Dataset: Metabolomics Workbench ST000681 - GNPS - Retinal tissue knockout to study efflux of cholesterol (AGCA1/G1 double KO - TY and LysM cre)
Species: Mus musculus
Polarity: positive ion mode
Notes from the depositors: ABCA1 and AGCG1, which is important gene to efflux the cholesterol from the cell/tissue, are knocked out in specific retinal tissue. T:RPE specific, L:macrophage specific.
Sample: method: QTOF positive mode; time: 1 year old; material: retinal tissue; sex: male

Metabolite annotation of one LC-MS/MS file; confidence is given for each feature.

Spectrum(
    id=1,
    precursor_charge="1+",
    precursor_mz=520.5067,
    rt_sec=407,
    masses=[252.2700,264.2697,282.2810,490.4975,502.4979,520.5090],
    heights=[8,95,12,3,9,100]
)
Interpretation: Ion formula C34H66NO2+; adduct and structure open. Class: Sphingolipids.
Peak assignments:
  m/z 520.5090 precursor
  m/z 502.4979 C34H64NO+ (loss of H2O)
  m/z 282.2810 C18H36NO+
  m/z 264.2697 C18H34N+
  m/z 252.2700 C17H34N+

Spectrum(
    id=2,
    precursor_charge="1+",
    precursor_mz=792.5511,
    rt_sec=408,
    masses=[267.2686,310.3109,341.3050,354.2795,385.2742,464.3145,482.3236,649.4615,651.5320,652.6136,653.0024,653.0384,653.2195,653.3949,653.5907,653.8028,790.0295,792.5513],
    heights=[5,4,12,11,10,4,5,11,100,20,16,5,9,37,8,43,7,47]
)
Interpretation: PE 40:6, C45H78NO8P, [M+H]+; phosphatidylethanolamine by its class-specific fragments.
Peak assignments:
  m/z 792.5513 precursor
  m/z 653.5907 C44H77O3+
  m/z 649.4615 C38H66O6P+
  m/z 482.3236 C23H49NO7P+
  m/z 464.3145 C23H47NO6P+
  m/z 341.3050 C21H41O3+
  m/z 267.2686 C18H35O+

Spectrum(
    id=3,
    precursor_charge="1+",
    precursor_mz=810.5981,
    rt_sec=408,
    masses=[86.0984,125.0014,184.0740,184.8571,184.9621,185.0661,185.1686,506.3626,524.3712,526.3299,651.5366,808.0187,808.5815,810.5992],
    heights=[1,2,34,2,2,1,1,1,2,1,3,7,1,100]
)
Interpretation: Fragments are those of a phosphatidylcholine. Mass fits PC 38:4, C46H84NO8P, as [M+H]+.
Peak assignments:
  m/z 810.5992 precursor
  m/z 524.3712 C26H55NO7P+
  m/z 184.0740 C5H15NO4P+

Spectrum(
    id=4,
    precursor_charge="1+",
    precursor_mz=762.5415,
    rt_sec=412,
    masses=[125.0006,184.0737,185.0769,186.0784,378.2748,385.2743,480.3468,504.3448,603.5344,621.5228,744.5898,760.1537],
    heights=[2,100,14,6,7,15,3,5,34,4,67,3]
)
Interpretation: ether phosphatidylcholine; PC O-36:7; C44H76NO7P; [M+H]+.
Peak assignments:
  m/z 603.5344 C39H71O4+
  m/z 504.3448 C26H51NO6P+
  m/z 378.2748 C19H41NO4P+
  m/z 184.0737 C5H15NO4P+

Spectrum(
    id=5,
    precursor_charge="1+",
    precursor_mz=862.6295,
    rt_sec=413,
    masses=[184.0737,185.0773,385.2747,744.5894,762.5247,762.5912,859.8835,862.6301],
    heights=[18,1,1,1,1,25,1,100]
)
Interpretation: Lipid: PC 42:6 (C50H88NO8P, [M+H]+).
Peak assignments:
  m/z 862.6301 precursor
  m/z 184.0737 C5H15NO4P+

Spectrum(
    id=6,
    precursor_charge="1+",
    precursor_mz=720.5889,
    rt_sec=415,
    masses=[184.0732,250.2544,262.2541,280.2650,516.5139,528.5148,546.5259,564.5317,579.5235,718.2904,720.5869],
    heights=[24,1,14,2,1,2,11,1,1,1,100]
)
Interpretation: Lipid: PC O-32:0 (C40H82NO7P, [M+H]+).
Peak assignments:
  m/z 720.5869 precursor
  m/z 280.2650 C18H34NO+
  m/z 262.2541 C18H32N+
  m/z 250.2544 C17H32N+
  m/z 184.0732 C5H15NO4P+

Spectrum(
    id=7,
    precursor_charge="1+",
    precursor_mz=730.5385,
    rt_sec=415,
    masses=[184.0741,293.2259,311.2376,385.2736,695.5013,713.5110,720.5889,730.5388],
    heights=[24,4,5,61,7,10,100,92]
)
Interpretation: Level 3: DG 22:6_22:6 | C47H68O5 | [M+NH4]+. Chain lengths come from the fragments; sn-positions and double-bond positions are open.
Peak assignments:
  m/z 730.5388 precursor
  m/z 713.5110 C47H69O5+ (loss of NH3)
  m/z 695.5013 C47H67O4+ (loss of H2O + NH3)
  m/z 385.2736 C25H37O3+
  m/z 311.2376 C22H31O+

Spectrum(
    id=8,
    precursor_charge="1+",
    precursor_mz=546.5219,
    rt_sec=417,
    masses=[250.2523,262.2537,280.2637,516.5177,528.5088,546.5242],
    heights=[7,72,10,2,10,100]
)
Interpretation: Ion formula C36H68NO2+; adduct and structure open. Class: Fatty Acyls.
Peak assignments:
  m/z 546.5242 precursor
  m/z 280.2637 C18H34NO+
  m/z 262.2537 C18H32N+
  m/z 250.2523 C17H32N+

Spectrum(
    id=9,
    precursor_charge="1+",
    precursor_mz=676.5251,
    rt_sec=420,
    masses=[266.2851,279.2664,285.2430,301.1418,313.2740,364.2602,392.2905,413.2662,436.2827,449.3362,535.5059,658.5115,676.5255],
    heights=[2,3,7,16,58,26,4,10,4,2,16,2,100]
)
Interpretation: Tentative: PE O-32:1 (C37H74NO7P, [M+H]+). Sum composition; the individual chains are not resolved. (ether phosphatidylethanolamine).
Peak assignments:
  m/z 676.5255 precursor
  m/z 392.2905 C20H43NO4P+
  m/z 364.2602 C18H39NO4P+
  m/z 313.2740 C19H37O3+
  m/z 285.2430 C17H33O3+
  m/z 266.2851 C18H36N+

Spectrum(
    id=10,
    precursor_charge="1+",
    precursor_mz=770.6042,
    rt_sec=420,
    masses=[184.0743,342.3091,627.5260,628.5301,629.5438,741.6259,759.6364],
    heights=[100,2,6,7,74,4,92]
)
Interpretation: Lipid: PC O-36:3 (C44H84NO7P, [M+H]+). Sum composition; the individual chains are not resolved.
Peak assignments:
  m/z 184.0743 C5H15NO4P+

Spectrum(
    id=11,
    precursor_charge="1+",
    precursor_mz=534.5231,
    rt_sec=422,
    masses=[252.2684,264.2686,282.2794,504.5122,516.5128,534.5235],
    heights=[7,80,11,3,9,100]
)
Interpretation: Ion formula C35H68NO2+; adduct and structure open. Class: Sphingolipids.
Peak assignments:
  m/z 534.5235 precursor
  m/z 516.5128 C35H66NO+ (loss of H2O)
  m/z 282.2794 C18H36NO+
  m/z 264.2686 C18H34N+
  m/z 252.2684 C17H34N+

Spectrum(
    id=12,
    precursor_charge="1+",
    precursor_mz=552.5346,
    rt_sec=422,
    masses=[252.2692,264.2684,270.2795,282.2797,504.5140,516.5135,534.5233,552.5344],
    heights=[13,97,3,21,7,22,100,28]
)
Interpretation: Lipid: Cer 18:1;O2/17:0 (C35H69NO3, [M+H]+).
Peak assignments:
  m/z 552.5344 precursor
  m/z 534.5233 C35H68NO2+ (loss of H2O)
  m/z 516.5135 C35H66NO+ (loss of 2 H2O)
  m/z 504.5140 C34H66NO+ (loss of CH4O2)
  m/z 282.2797 C18H36NO+
  m/z 264.2684 C18H34N+
  m/z 252.2692 C17H34N+

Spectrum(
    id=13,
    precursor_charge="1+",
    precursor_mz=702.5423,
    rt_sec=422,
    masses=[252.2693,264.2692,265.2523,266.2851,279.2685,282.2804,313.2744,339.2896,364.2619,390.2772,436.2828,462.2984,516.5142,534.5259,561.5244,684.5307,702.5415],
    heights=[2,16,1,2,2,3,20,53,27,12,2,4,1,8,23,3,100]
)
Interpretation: Likely formula C39H76NO7P ([M+H]+, ion C39H77NO7P+). Class: Glycerophospholipids.
Peak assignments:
  m/z 702.5415 precursor
  m/z 684.5307 C39H75NO6P+ (loss of H2O)
  m/z 561.5244 C37H69O3+
  m/z 534.5259 C35H68NO2+
  m/z 462.2984 C23H45NO6P+
  m/z 390.2772 C20H41NO4P+
  m/z 339.2896 C21H39O3+
  m/z 313.2744 C19H37O3+
  m/z 282.2804 C18H36NO+
  m/z 279.2685 C19H35O+
  m/z 264.2692 C18H34N+
  m/z 252.2693 C17H34N+

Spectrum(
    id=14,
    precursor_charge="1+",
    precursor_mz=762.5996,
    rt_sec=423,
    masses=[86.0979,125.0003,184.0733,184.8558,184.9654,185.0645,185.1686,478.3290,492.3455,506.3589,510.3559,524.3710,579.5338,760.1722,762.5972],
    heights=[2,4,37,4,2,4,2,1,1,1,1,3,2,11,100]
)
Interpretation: phosphatidylcholine; PC 34:0; C42H84NO8P; [M+H]+. Sum composition; the individual chains are not resolved.
Peak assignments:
  m/z 762.5972 precursor
  m/z 579.5338 C37H71O4+
  m/z 524.3710 C26H55NO7P+
  m/z 184.0733 C5H15NO4P+
  m/z 125.0003 C2H6O4P+
  m/z 86.0979 C5H12N+

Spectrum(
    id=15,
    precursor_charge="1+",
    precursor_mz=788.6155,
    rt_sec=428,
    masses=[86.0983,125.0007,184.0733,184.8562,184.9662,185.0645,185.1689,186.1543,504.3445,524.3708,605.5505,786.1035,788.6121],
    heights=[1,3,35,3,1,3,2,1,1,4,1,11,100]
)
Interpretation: phosphatidylcholine; PC 36:1; C44H86NO8P; [M+H]+. Sum composition; the individual chains are not resolved.
Peak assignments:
  m/z 788.6121 precursor
  m/z 605.5505 C39H73O4+
  m/z 524.3708 C26H55NO7P+
  m/z 504.3445 C26H51NO6P+
  m/z 184.0733 C5H15NO4P+
  m/z 125.0007 C2H6O4P+

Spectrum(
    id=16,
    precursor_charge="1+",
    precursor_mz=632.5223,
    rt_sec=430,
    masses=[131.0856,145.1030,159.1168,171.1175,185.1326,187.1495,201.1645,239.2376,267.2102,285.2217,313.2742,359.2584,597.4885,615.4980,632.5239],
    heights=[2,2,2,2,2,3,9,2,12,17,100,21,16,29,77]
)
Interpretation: diacylglycerol; DG 16:0_20:5; C39H66O5; [M+NH4]+.
Peak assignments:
  m/z 632.5239 precursor
  m/z 615.4980 C39H67O5+ (loss of NH3)
  m/z 597.4885 C39H65O4+ (loss of H2O + NH3)
  m/z 359.2584 C23H35O3+
  m/z 313.2742 C19H37O3+
  m/z 285.2217 C20H29O+
  m/z 267.2102 C20H27+
  m/z 201.1645 C15H21+

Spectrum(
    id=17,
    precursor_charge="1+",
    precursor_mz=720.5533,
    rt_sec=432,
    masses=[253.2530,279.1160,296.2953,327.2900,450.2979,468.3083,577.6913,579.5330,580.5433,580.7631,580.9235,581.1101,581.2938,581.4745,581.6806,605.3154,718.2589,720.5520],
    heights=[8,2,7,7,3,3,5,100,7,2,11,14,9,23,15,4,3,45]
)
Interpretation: Fragments are those of a phosphatidylethanolamine. Mass fits PE 34:0, C39H78NO8P, as [M+H]+.
Peak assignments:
  m/z 720.5520 precursor
  m/z 579.5330 C37H71O4+
  m/z 327.2900 C20H39O3+
  m/z 296.2953 C19H38NO+
  m/z 253.2530 C17H33O+

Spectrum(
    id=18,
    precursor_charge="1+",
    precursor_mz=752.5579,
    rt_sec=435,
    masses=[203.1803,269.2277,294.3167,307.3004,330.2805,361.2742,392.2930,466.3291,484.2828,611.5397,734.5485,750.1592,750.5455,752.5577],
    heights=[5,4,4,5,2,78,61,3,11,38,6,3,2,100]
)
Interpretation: [M+H]+ of PE O-38:5, C43H78NO7P.
Peak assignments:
  m/z 752.5577 precursor
  m/z 734.5485 C43H77NO6P+ (loss of H2O)
  m/z 611.5397 C41H71O3+
  m/z 484.2828 C25H43NO6P+
  m/z 466.3291 C23H49NO6P+
  m/z 361.2742 C23H37O3+
  m/z 307.3004 C21H39O+
  m/z 294.3167 C20H40N+
  m/z 269.2277 C20H29+
  m/z 203.1803 C15H23+

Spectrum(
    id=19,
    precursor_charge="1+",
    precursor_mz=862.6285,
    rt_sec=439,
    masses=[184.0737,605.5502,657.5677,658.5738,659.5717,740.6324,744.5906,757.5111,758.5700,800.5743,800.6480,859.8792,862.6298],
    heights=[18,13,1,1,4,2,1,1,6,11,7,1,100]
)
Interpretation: Fragments are those of a phosphatidylcholine. Mass fits PC 42:6, C50H88NO8P, as [M+H]+. Sum composition; the individual chains are not resolved.
Peak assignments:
  m/z 862.6298 precursor
  m/z 800.5743 C48H81O7P+•
  m/z 605.5502 C39H73O4+
  m/z 184.0737 C5H15NO4P+

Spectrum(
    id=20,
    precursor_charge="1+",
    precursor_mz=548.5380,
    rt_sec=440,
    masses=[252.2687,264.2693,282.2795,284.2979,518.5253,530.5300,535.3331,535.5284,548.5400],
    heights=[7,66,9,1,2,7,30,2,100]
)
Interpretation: Ion formula C36H70NO2+; adduct and structure open. Class: Sphingolipids.
Peak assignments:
  m/z 548.5400 precursor
  m/z 530.5300 C36H68NO+ (loss of H2O)
  m/z 282.2795 C18H36NO+
  m/z 264.2693 C18H34N+
  m/z 252.2687 C17H34N+
